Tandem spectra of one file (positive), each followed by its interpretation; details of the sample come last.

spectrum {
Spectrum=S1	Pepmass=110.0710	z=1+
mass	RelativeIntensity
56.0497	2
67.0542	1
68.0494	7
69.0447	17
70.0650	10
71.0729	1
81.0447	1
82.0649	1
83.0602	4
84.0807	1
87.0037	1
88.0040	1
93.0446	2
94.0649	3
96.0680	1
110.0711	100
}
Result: The ion is C5H8N3+. RT 11.6 min.
Peak assignments: 56.0497 C3H6N+; 68.0494 C4H6N+; 69.0447 C3H5N2+; 70.0650 C4H8N+; 81.0447 C4H5N2+; 83.0602 C4H7N2+; 93.0446 C5H5N2+; 110.0711 C5H8N3+ (precursor)

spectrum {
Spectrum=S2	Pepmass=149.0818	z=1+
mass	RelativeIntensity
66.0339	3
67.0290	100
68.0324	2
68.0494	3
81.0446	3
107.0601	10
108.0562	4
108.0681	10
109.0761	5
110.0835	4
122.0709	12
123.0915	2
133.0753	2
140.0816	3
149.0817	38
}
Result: The ion is C7H9N4+. RT 11.6 min.
Peak assignments: 67.0290 C3H3N2+; 107.0601 C6H7N2+; 108.0562 C5H6N3+; 108.0681 C6H8N2+•; 109.0761 C6H9N2+; 122.0709 C6H8N3+; 149.0817 C7H9N4+ (precursor)

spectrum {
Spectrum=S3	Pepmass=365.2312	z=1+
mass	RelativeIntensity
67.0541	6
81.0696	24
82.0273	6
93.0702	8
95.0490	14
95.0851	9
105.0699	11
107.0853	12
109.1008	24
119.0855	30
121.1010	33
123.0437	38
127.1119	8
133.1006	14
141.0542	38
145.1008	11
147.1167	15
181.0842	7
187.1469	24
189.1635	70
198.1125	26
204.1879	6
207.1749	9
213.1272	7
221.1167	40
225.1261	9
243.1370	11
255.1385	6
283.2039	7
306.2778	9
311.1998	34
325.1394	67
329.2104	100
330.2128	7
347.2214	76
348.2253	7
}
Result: The ion is C21H33O5+. RT 11.6 min.
Peak assignments: 67.0541 C5H7+; 81.0696 C6H9+; 93.0702 C7H9+; 95.0490 C6H7O+; 95.0851 C7H11+; 105.0699 C8H9+; 107.0853 C8H11+; 109.1008 C8H13+; 119.0855 C9H11+; 123.0437 C7H7O2+; 127.1119 C8H15O+; 141.0542 C7H9O3+; 145.1008 C11H13+; 147.1167 C11H15+; 187.1469 C14H19+; 189.1635 C14H21+; 207.1749 C14H23O+; 221.1167 C13H17O3+; 311.1998 C21H27O2+; 329.2104 C21H29O3+; 347.2214 C21H31O4+

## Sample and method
Sample origin: Alternaria
Mass spectrometer: Q Exactive
Preparation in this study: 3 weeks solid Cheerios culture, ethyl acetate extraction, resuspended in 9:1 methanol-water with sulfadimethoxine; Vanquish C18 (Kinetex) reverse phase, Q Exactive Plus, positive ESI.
Sample metadata: material: fungal culture extract; method: C18 reverse phase, positive ESI, Q Exactive; time: 3 weeks; extract: ethyl acetate
Data set: Chemical and Genetic Fungal Diversity
